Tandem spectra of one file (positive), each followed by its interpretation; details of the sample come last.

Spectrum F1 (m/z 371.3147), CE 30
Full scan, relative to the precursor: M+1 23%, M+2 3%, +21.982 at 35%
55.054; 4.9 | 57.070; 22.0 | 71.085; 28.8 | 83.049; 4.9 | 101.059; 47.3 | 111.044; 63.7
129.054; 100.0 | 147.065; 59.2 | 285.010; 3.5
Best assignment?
[M+H]+ of Di(2-ethylhexyl) adipate (C22H42O4); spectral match. CCCCC(CC)COC(=O)CCCCC(=O)OCC(CC)CCCC. Class: Lipids and lipid-like molecules > Fatty Acyls. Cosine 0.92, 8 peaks. tR 890 s.
Peaks:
- 147.065 C6H11O4+
- 129.054 C6H9O3+
- 111.044 C6H7O2+
- 101.059 C5H9O2+
- 83.049 C5H7O+
- 71.085 C5H11+
- 57.070 C4H9+ from *CCCC
- 55.054 C4H7+

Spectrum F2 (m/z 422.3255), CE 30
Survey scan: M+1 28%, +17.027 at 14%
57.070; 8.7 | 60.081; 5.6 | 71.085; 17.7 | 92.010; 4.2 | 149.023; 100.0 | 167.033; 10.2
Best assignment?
C25H44NO4+; most likely C25H40O4 as [M+NH4]+. No structure assigned. Estimated probability 0.94. tR 862 s.
Peaks:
- 167.033 C8H7O4+
- 149.023 C8H5O3+
- 71.085 C5H11+
- 57.070 C4H9+

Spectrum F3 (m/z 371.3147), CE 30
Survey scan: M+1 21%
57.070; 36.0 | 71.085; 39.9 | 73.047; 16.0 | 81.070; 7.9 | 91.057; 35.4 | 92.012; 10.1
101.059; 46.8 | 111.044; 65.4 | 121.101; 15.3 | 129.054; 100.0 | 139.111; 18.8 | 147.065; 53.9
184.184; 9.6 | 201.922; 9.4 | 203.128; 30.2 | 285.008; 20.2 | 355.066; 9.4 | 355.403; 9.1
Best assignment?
Level 3: C22H42O4 | [M+H]+ | Di(2-ethylhexyl) adipate or isomer | CCCCC(CC)COC(=O)CCCCC(=O)OCC(CC)CCCC. (Fatty Acyls). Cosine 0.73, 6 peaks. tR 883 s.
Peaks:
- 147.065 C6H11O4+
- 129.054 C6H9O3+
- 111.044 C6H7O2+
- 101.059 C5H9O2+
- 71.085 C5H11+
- 57.070 C4H9+

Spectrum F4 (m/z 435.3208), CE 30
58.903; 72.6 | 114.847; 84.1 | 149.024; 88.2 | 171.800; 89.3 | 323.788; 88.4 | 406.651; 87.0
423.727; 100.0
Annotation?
Unassigned. tR 866 s.

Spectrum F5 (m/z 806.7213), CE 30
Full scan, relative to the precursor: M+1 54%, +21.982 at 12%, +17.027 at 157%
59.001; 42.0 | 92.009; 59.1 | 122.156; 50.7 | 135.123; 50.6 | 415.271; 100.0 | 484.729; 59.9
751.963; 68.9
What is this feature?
Unknown. tR 875 s.

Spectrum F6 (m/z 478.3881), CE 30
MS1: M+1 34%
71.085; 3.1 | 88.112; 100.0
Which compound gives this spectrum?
Composition C29H52NO4+; not identified further. Class: Steroids and steroid derivatives. Estimated probability 0.93. tR 880 s.
Peaks:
- 88.112 C5H14N+

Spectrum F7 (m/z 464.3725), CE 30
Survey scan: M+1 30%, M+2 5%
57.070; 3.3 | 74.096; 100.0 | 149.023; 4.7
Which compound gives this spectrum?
Tentative composition C28H50NO4+. Estimated probability 0.78. tR 859 s.
Peaks:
- 149.023 C8H5O3+
- 74.096 C4H12N+

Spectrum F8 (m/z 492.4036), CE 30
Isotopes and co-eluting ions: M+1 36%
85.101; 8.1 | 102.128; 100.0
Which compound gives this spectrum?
Tentative composition C30H54NO4+. Estimated probability 0.81. tR 862 s.
Peaks:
- 85.101 C6H13+

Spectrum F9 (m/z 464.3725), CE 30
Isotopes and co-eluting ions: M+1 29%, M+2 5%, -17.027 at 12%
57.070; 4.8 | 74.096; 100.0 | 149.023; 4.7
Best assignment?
Tentative composition C28H50NO4+. Estimated probability 0.78. tR 891 s.
Peaks:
- 149.023 C8H5O3+
- 74.096 C4H12N+
- 57.070 C4H9+

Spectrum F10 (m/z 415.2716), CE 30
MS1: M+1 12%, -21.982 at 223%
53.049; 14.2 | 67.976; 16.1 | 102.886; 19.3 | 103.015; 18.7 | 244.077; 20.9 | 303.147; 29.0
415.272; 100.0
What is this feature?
No confident match or formula. tR 865 s.

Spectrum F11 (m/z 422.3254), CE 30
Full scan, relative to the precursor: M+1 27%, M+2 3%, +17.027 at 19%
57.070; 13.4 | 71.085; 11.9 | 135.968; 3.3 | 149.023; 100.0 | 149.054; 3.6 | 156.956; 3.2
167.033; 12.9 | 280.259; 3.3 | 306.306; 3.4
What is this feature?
C25H44NO4+; most likely C25H40O4 as [M+NH4]+. No structure assigned. Class: Benzene and substituted derivatives. Estimated probability 0.93. tR 901 s.
Peaks:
- 167.033 C8H7O4+
- 149.023 C8H5O3+
- 71.085 C5H11+
- 57.070 C4H9+

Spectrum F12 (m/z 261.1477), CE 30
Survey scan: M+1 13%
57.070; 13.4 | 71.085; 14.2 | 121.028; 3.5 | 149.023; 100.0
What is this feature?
Composition C16H21O3+; not identified further. Class: Benzene and substituted derivatives. Estimated probability 1.00. tR 871 s.
Peaks:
- 149.023 C8H5O3+
- 71.085 C5H11+
- 57.070 C4H9+

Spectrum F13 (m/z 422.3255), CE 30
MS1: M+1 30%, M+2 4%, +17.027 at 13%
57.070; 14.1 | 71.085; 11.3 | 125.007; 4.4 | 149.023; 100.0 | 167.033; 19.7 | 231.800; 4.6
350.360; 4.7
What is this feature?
C25H44NO4+; most likely C25H40O4 as [M+NH4]+. No structure assigned. Class: Benzene and substituted derivatives. Estimated probability 0.94. tR 888 s.
Peaks:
- 167.033 C8H7O4+
- 149.023 C8H5O3+
- 71.085 C5H11+
- 57.070 C4H9+

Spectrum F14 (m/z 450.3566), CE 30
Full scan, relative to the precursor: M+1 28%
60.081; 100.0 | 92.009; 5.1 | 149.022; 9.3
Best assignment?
Composition C27H48NO4+; not identified further. Estimated probability 0.97. tR 866 s.
Peaks:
- 149.022 C8H5O3+
- 60.081 C3H10N+

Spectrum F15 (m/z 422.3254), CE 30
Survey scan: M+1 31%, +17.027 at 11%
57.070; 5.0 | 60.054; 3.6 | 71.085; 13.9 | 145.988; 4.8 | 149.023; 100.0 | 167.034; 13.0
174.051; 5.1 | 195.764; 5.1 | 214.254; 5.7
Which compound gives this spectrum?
C25H44NO4+; most likely C25H40O4 as [M+NH4]+. No structure assigned. Class: Benzene and substituted derivatives. Estimated probability 0.93. tR 895 s.
Peaks:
- 167.034 C8H7O4+
- 149.023 C8H5O3+
- 71.085 C5H11+
- 57.070 C4H9+

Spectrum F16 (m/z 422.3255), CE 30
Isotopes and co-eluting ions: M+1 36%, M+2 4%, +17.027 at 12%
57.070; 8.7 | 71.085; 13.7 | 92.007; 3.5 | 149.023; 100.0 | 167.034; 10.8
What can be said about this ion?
C25H44NO4+; most likely C25H40O4 as [M+NH4]+. No structure assigned. Class: Benzene and substituted derivatives. Estimated probability 0.94. tR 875 s.
Peaks:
- 167.034 C8H7O4+
- 149.023 C8H5O3+
- 71.085 C5H11+
- 57.070 C4H9+

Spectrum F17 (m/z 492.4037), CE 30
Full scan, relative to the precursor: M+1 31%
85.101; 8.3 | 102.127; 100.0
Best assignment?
Tentative composition C30H54NO4+. Estimated probability 0.81. tR 888 s.
Peaks:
- 85.101 C6H13+

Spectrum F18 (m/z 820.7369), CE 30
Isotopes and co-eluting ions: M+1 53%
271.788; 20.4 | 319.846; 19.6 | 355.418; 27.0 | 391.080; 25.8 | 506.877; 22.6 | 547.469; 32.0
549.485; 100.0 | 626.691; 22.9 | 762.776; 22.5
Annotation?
triacylglycerol; TG 48:2; C51H94O6; [M+NH4]+. tR 881 s.
Peaks:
- 549.485 C35H65O4+
- 547.469 C35H63O4+

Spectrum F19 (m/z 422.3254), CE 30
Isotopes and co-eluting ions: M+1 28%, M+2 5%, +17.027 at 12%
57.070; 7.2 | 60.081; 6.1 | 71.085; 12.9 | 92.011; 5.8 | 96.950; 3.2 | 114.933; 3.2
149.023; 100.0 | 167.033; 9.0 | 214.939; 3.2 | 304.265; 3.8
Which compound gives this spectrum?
C25H44NO4+; most likely C25H40O4 as [M+NH4]+. No structure assigned. Class: Benzene and substituted derivatives. Estimated probability 0.92. tR 856 s.
Peaks:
- 167.033 C8H7O4+
- 149.023 C8H5O3+
- 71.085 C5H11+
- 57.070 C4H9+

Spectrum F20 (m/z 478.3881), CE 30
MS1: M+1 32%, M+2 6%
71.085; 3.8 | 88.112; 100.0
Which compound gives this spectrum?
Tentative composition C29H52NO4+. Estimated probability 0.74. tR 861 s.
Peaks:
- 88.112 C5H14N+

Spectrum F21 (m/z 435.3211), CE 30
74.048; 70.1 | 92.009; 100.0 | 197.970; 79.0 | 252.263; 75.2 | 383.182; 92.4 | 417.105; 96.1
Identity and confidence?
Not annotated. tR 859 s.

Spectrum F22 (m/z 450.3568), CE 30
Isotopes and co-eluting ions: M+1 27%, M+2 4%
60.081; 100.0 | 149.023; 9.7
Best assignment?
Composition C27H48NO4+; not identified further. Estimated probability 0.97. tR 885 s.
Peaks:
- 149.023 C8H5O3+
- 60.081 C3H10N+

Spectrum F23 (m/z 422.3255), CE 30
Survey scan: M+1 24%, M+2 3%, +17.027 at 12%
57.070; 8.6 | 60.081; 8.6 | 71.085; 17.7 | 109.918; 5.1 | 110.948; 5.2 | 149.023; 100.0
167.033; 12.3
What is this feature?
C25H44NO4+; most likely C25H40O4 as [M+NH4]+. No structure assigned. Class: Benzene and substituted derivatives. Estimated probability 0.94. tR 849 s.
Peaks:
- 167.033 C8H7O4+
- 149.023 C8H5O3+
- 71.085 C5H11+
- 57.070 C4H9+

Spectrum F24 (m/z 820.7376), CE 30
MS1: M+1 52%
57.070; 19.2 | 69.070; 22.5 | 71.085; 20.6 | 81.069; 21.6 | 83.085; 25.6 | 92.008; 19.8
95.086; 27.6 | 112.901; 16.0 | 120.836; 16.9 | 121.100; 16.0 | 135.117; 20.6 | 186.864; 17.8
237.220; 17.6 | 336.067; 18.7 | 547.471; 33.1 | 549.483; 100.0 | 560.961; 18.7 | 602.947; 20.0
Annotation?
Level 3: TG 48:2 | C51H94O6 | [M+NH4]+. Sum composition; the individual chains are not resolved. tR 900 s.
Peaks:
- 547.471 C35H63O4+
- 237.220 C16H29O+
- 135.117 C10H15+
- 121.100 C9H13+
- 95.086 C7H11+
- 83.085 C6H11+
- 81.069 C6H9+
- 71.085 C5H11+
- 69.070 C5H9+
- 57.070 C4H9+

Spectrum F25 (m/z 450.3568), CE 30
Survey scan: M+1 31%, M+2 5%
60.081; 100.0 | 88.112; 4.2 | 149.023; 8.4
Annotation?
Tentative composition C27H48NO4+. Estimated probability 0.56. tR 853 s.
Peaks:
- 149.023 C8H5O3+
- 88.112 C5H14N+
- 60.081 C3H10N+

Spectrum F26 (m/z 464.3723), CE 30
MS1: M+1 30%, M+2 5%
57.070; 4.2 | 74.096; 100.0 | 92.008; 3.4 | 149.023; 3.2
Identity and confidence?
Tentative composition C28H50NO4+. Estimated probability 0.78. tR 866 s.
Peaks:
- 74.096 C4H12N+
- 57.070 C4H9+

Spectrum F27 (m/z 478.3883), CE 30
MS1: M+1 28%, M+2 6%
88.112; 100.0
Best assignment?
Tentative composition C29H52NO4+. Estimated probability 0.74. tR 892 s.
Peaks:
- 88.112 C5H14N+

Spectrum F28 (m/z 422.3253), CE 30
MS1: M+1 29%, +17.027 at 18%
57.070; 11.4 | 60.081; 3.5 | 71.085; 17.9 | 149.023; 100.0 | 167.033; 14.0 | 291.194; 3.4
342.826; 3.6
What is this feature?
C25H44NO4+; most likely C25H40O4 as [M+NH4]+. No structure assigned. Class: Benzene and substituted derivatives. Estimated probability 0.93. tR 869 s.
Peaks:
- 167.033 C8H7O4+
- 149.023 C8H5O3+
- 71.085 C5H11+
- 57.070 C4H9+

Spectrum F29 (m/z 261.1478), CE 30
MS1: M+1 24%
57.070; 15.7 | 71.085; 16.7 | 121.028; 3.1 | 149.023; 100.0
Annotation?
Composition C16H21O3+; not identified further. Class: Benzene and substituted derivatives. Estimated probability 1.00. tR 884 s.
Peaks:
- 149.023 C8H5O3+
- 71.085 C5H11+
- 57.070 C4H9+

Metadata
Sample origin: Mus musculus
Instrument: Thermo Q Exactive Orbitrap
Treatment: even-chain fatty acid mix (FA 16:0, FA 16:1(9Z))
Strain: 3T3-L1
Material: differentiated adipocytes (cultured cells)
Time: 96 h
Genotype: wild type
Dose: 100 uM
Dataset: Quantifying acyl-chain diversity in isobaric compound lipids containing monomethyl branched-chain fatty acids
